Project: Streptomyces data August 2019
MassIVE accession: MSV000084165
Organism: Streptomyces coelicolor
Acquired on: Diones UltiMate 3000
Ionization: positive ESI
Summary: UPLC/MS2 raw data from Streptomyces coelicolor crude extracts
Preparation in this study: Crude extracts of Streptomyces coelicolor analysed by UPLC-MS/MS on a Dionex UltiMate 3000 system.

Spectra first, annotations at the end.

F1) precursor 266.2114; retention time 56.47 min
large, 50-100% at m/z 248.2002 [C16H26NO+].
medium, 10-50% at m/z 192.1377 [C12H18NO+] 266.2106 [precursor].
small, 0-10% at m/z 93.0697 124.0755 [C7H10NO+] 150.0911 174.1269 210.1838 231.1732 238.1792 [C14H24NO2+].
F2) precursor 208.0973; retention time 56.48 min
large, 50-100% at m/z 120.0808 [C8H10N+ phenylalanine immonium].
medium, 10-50% at m/z 162.0907 [C10H12NO+] 166.0858 [C9H12NO2+].
small, 0-10% at m/z 53.0203 63.9516 84.9603 91.8770 103.0541 [C8H7+] 136.0756 143.9971 149.0585 [C9H9O2+] 163.9908 190.1217.
F3) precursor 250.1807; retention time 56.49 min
large, 50-100% at m/z 122.0600 [C7H8NO+] 232.1690 [C15H22NO+].
medium, 10-50% at m/z 136.0756 [C8H10NO+] 138.0909 [C8H12NO+] 148.0752 [C9H10NO+] 204.1747 [C14H22N+] 250.1787 [precursor].
small, 0-10% at m/z 67.0550 [C5H7+] 81.0703 [C6H9+] 84.0449 [C4H6NO+] 85.1018 91.8836 94.0655 [C6H8N+] 108.0443 [C6H6NO+] 110.0601 [C6H8NO+] 113.0963 [C7H13O+] 120.0806 121.0647 [C8H9O+] 123.1171 134.0595 [C8H8NO+] 190.1222 [C12H16NO+] 232.1925.
F4) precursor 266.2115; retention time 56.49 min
large, 50-100% at m/z 248.2002 [C16H26NO+].
medium, 10-50% at m/z 192.1377 [C12H18NO+] 266.2105 [precursor].
small, 0-10% at m/z 93.0705 95.0859 124.0755 231.1733 238.1789 [C14H24NO2+].
F5) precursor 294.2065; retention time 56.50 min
large, 50-100% at m/z 259.1686 [C17H23O2+].
medium, 10-50% at m/z 163.1112 [C11H15O+] 189.0907 231.1733 [C16H23O+] 276.1956 [C17H26NO2+] 277.1799 [C17H25O3+].
small, 0-10% at m/z 71.9769 189.1633 [C14H21+] 199.1480 [C15H19+] 213.1629 [C16H21+] 241.1585 [C17H21O+] 248.2014 [C16H26NO+] 258.1843 [C17H24NO+].
F6) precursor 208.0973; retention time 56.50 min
large, 50-100% at m/z 120.0808 [C8H10N+ phenylalanine immonium].
medium, 10-50% at m/z 162.0907 [C10H12NO+] 166.0858 [C9H12NO2+].
small, 0-10% at m/z 84.9604 136.0757 149.0595 [C9H9O2+].
F7) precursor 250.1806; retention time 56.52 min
large, 50-100% at m/z 122.0600 [C7H8NO+] 232.1690 [C15H22NO+].
medium, 10-50% at m/z 110.0602 [C6H8NO+] 136.0753 [C8H10NO+] 138.0913 [C8H12NO+] 148.0754 [C9H10NO+] 204.1740 [C14H22N+] 250.1791 [precursor].
small, 0-10% at m/z 67.0551 [C5H7+] 81.0704 [C6H9+] 85.1018 [C6H13+] 94.0654 [C6H8N+] 96.0446 [C5H6NO+] 108.0446 [C6H6NO+] 120.0803 121.0643 [C8H9O+] 123.1168 [C9H15+] 134.0599 [C8H8NO+] 167.1423 [C11H19O+] 190.1220 [C12H16NO+] 217.0172 222.1847 [C14H24NO+].
F8) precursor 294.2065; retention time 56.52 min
large, 50-100% at m/z 259.1686 [C17H23O2+].
medium, 10-50% at m/z 163.1112 [C11H15O+] 231.1733 [C16H23O+] 276.1949 [C17H26NO2+] 277.1790 [C17H25O3+].
small, 0-10% at m/z 52.0591 123.1165 [C9H15+] 173.0938 175.1125 [C12H15O+] 187.1116 189.0907 199.1479 [C15H19+] 203.1783 [C15H23+] 213.1628 [C16H21+] 233.1889 [C16H25O+] 241.1585 [C17H21O+] 248.1995 [C16H26NO+] 249.1826 [C16H25O2+].
F9) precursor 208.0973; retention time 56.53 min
large, 50-100% at m/z 120.0808 [C8H10N+ phenylalanine immonium].
medium, 10-50% at m/z 162.0915 [C10H12NO+] 166.0859 [C9H12NO2+].
small, 0-10% at m/z 84.9601 91.8774 136.0756 148.0752 149.0602 [C9H9O2+].
F10) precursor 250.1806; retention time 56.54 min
large, 50-100% at m/z 122.0600 [C7H8NO+] 232.1689 [C15H22NO+].
medium, 10-50% at m/z 67.0550 [C5H7+] 110.0603 [C6H8NO+] 136.0756 [C8H10NO+] 138.0905 [C8H12NO+] 148.0755 [C9H10NO+] 190.1222 [C12H16NO+] 204.1742 [C14H22N+] 250.1791 [precursor].
small, 0-10% at m/z 81.0704 [C6H9+] 84.0451 94.0654 [C6H8N+] 96.0447 [C5H6NO+] 108.0449 [C6H6NO+] 120.0812 [C8H10N+] 121.0649 [C8H9O+] 134.0602 [C8H8NO+] 209.1282 222.1843 [C14H24NO+] 240.8853.
F11) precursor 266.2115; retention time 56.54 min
large, 50-100% at m/z 248.2001 [C16H26NO+].
medium, 10-50% at m/z 192.1380 [C12H18NO+] 266.2105 [precursor].
small, 0-10% at m/z 81.0709 110.0604 121.1012 123.1167 124.0759 147.1168 150.0920 178.1218 238.1795 [C14H24NO2+].
F12) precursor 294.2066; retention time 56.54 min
large, 50-100% at m/z 259.1686 [C17H23O2+].
medium, 10-50% at m/z 189.0907 231.1750 [C16H23O+] 276.1948 [C17H26NO2+] 277.1786 [C17H25O3+].
small, 0-10% at m/z 91.8838 107.0859 121.1016 133.1008 135.1164 [C10H15+] 149.0957 163.1112 [C11H15O+] 177.0901 [C11H13O2+] 189.1645 [C14H21+] 199.1484 [C15H19+] 203.1061 203.1785 [C15H23+] 213.1629 [C16H21+] 233.1891 [C16H25O+] 241.1570 [C17H21O+] 248.1993 [C16H26NO+] 249.1845 [C16H25O2+].
F13) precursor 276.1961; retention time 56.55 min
large, 50-100% at m/z 259.1685 [C17H23O2+].
medium, 10-50% at m/z 161.0960 [C11H13O+] 163.1114 [C11H15O+] 189.0907 [C12H13O2+] 203.1059 [C13H15O2+] 231.1745 [C16H23O+] 241.1569 [C17H21O+] 276.1958 [precursor].
small, 0-10% at m/z 79.0554 [C6H7+] 79.9197 133.1005 [C10H13+] 147.1165 [C11H15+] 171.1167 [C13H15+] 177.0901 [C11H13O2+] 189.1260 [C13H17O+] 199.1480 [C15H19+] 203.1785 [C15H23+] 248.2002 [C16H26NO+].
F14) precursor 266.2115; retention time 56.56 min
large, 50-100% at m/z 248.2002 [C16H26NO+].
medium, 10-50% at m/z 192.1378 [C12H18NO+] 266.2106 [precursor].
small, 0-10% at m/z 81.0705 85.0655 95.0859 109.1014 110.0604 [C6H8NO+] 150.0912 164.1072 178.1221 203.1794 230.1895 238.1790 [C14H24NO2+].
F15) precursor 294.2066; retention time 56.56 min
large, 50-100% at m/z 259.1684 [C17H23O2+].
medium, 10-50% at m/z 163.1112 [C11H15O+] 231.1738 [C16H23O+] 248.1998 [C16H26NO+] 276.1946 [C17H26NO2+] 277.1782 [C17H25O3+].
small, 0-10% at m/z 105.0703 [C8H9+] 133.1007 [C10H13+] 161.0957 [C11H13O+] 175.1110 [C12H15O+] 177.0906 [C11H13O2+] 189.0907 189.1280 189.1632 [C14H21+] 199.1477 203.1068 207.1760 213.1627 [C16H21+] 217.1587 233.1896 [C16H25O+] 241.1587 [C17H21O+] 249.1845 [C16H25O2+].
F16) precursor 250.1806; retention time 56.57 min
large, 50-100% at m/z 122.0599 [C7H8NO+] 232.1692 [C15H22NO+].
medium, 10-50% at m/z 110.0601 [C6H8NO+] 136.0752 [C8H10NO+] 138.0911 [C8H12NO+] 148.0745 [C9H10NO+] 190.1219 [C12H16NO+] 204.1738 [C14H22N+] 250.1796 [precursor].
small, 0-10% at m/z 69.9127 94.0655 [C6H8N+] 98.8965 121.0646 [C8H9O+].
F17) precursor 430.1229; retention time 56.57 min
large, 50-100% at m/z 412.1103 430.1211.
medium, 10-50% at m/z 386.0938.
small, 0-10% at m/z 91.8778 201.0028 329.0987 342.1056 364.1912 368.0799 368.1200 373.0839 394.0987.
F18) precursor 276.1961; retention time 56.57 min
large, 50-100% at m/z 259.1685 [C17H23O2+].
medium, 10-50% at m/z 161.0954 [C11H13O+] 163.1114 [C11H15O+] 189.0908 [C12H13O2+] 203.1061 [C13H15O2+] 231.1743 [C16H23O+] 241.1580 [C17H21O+] 276.1952 [precursor].
small, 0-10% at m/z 67.0552 [C5H7+] 95.0858 [C7H11+] 115.1435 119.0856 [C9H11+] 133.1006 [C10H13+] 145.1006 [C11H13+] 147.1158 [C11H15+] 152.9439 153.0802 159.1169 [C12H15+] 175.1120 [C12H15O+] 199.1476 [C15H19+] 212.2001 217.1567 [C15H21O+].
F19) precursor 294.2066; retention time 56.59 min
large, 50-100% at m/z 259.1686 [C17H23O2+].
medium, 10-50% at m/z 189.0898 231.1742 [C16H23O+] 276.1951 [C17H26NO2+] 277.1782 [C17H25O3+].
small, 0-10% at m/z 133.1004 145.1006 [C11H13+] 147.1165 159.1164 [C12H15+] 161.0960 [C11H13O+] 163.1112 [C11H15O+] 175.1111 189.1634 199.1480 [C15H19+] 203.1069 203.1787 213.1625 [C16H21+] 217.1576 233.1895 [C16H25O+] 241.1587 [C17H21O+] 248.2004 [C16H26NO+] 249.1842 [C16H25O2+].
F20) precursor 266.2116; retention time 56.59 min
large, 50-100% at m/z 248.2002 [C16H26NO+].
medium, 10-50% at m/z 192.1376 [C12H18NO+] 266.2104 [precursor].
small, 0-10% at m/z 57.0708 93.0702 105.0698 110.0600 121.1009 124.0757 [C7H10NO+] 147.1165 166.1228 178.1221 203.1799 238.1795 [C14H24NO2+] 250.8244.

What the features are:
F1 (266.2114): C16H28NO2+; most likely C16H27NO2 as [M+H]+. No structure assigned.
F2 (208.0973): Putatively N-acetylphenylalanine (C11H13NO3, [M+H]+): CC(=O)NC(Cc1ccccc1)C(=O)O. Belongs to Carboxylic acids and derivatives.
F3 (250.1807): C15H24NO2+; most likely C15H23NO2 as [M+H]+. No structure assigned.
F4 (266.2115): C16H28NO2+; most likely C16H27NO2 as [M+H]+. No structure assigned.
F5 (294.2065): Ion formula C17H28NO3+; adduct and structure open.
F6 (208.0973): C11H13NO3, seen as [M+H]+. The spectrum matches N-acetylphenylalanine, CC(=O)NC(Cc1ccccc1)C(=O)O (MSI level 2).
F7 (250.1806): C15H24NO2+; most likely C15H23NO2 as [M+H]+. No structure assigned.
F8 (294.2065): Ion formula C17H28NO3+; adduct and structure open.
F9 (208.0973): Putatively N-acetylphenylalanine (C11H13NO3, [M+H]+): CC(=O)NC(Cc1ccccc1)C(=O)O. (Carboxylic acids and derivatives)
F10 (250.1806): C15H24NO2+; most likely C15H23NO2 as [M+H]+. No structure assigned.
F11 (266.2115): C16H28NO2+; most likely C16H27NO2 as [M+H]+. No structure assigned.
F12 (294.2066): Ion formula C17H28NO3+; adduct and structure open.
F13 (276.1961): Tentative composition C17H26NO2+.
F14 (266.2115): C16H28NO2+; most likely C16H27NO2 as [M+H]+. No structure assigned.
F15 (294.2066): Ion formula C17H28NO3+; adduct and structure open.
F16 (250.1806): C15H24NO2+; most likely C15H23NO2 as [M+H]+. No structure assigned.
F17 (430.1229): Not annotated.
F18 (276.1961): Tentative composition C17H26NO2+.
F19 (294.2066): Ion formula C17H28NO3+; adduct and structure open.
F20 (266.2116): C16H28NO2+; most likely C16H27NO2 as [M+H]+. No structure assigned.
